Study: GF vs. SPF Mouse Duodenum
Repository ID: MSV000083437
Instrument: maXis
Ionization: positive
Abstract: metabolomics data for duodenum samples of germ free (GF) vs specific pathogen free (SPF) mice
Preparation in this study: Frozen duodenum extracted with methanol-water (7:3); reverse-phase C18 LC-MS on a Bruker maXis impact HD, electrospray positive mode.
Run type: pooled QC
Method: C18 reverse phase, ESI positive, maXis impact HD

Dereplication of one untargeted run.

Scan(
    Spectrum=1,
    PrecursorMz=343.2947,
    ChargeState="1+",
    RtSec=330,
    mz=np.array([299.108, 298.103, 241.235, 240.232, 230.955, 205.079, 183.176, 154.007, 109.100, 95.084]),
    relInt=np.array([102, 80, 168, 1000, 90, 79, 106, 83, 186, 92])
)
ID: The ion is C19H39N2O3+. Likely class: Carboxylic acids and derivatives.
Fragment ions: 240.232 C15H30NO+

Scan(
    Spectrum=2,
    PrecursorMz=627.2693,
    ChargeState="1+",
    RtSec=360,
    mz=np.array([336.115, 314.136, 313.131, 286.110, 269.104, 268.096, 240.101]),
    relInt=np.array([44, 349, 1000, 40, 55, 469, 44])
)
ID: The ion is C36H39N2O8+.
Fragment ions: 268.096 C16H14NO3+ | 313.131 C18H19NO4+•
Possible structures for C18H19NO4 [2M+H]+ (probability): Coumarin 314, CCOC(=O)c1cc2cc3c4c(c2oc1=O)CCCN4CCC3 0.30 | CCOC(=O)c1c(C)n(CCO)c2c1cc(O)c1ccccc12 0.12 | something else 0.58

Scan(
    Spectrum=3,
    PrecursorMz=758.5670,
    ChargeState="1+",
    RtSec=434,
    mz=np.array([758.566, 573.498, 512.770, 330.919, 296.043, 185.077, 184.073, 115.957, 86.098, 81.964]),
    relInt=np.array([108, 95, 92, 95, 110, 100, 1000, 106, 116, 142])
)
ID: PC 34:2, C42H80NO8P, [M+H]+; phosphatidylcholine by its class-specific fragments.
Fragment ions: 184.073 C5H15NO4P+ | 573.498 C34H70O4P+ | 758.566 C42H81NO8P+ precursor

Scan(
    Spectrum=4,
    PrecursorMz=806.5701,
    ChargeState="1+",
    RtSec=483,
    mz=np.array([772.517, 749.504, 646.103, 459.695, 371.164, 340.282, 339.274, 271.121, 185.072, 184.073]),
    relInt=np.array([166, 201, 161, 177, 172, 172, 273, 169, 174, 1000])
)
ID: PC 38:6, C46H80NO8P, [M+H]+; phosphatidylcholine by its class-specific fragments. Only the total of carbons and double bonds is known.
Fragment ions: 184.073 C5H15NO4P+ | 271.121 C16H17NO3+• | 371.164 C25H23O3+

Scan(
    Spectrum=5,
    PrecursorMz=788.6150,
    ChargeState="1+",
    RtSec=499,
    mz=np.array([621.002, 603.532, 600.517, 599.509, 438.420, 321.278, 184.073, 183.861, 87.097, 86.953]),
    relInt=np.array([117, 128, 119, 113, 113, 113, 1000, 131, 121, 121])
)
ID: Fragments are those of a phosphatidylcholine. Mass fits PC 36:1, C44H86NO8P, as [M+H]+.
Fragment ions: 184.073 C5H15NO4P+ | 321.278 C21H37O2+

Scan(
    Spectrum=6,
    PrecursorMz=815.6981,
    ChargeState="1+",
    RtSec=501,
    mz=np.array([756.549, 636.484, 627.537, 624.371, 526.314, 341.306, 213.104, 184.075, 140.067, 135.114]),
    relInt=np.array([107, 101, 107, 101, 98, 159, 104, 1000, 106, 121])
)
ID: Level 3: SM 42:1;O2 | C47H95N2O6P | [M+H]+.
Fragment ions: 341.306 C21H41O3+

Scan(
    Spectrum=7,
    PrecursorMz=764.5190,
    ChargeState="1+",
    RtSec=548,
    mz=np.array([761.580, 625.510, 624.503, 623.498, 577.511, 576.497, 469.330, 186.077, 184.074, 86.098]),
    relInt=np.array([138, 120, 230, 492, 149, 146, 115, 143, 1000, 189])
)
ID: Level 4: C43H75NO8P+.
Fragment ions: 184.074 C5H15NO4P+ | 576.497 C36H66NO4+

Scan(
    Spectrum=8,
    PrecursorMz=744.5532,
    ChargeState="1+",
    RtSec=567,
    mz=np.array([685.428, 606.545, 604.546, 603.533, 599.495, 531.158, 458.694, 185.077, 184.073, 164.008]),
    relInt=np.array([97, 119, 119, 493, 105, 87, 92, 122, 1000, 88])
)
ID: The ion is C41H79NO8P+. Likely class: Glycerophospholipids.
Fragment ions: 184.073 C5H15NO4P+ | 603.533 C39H71O4+ | 604.546 C35H75NO4P+ | 606.545 C38H72NO4+
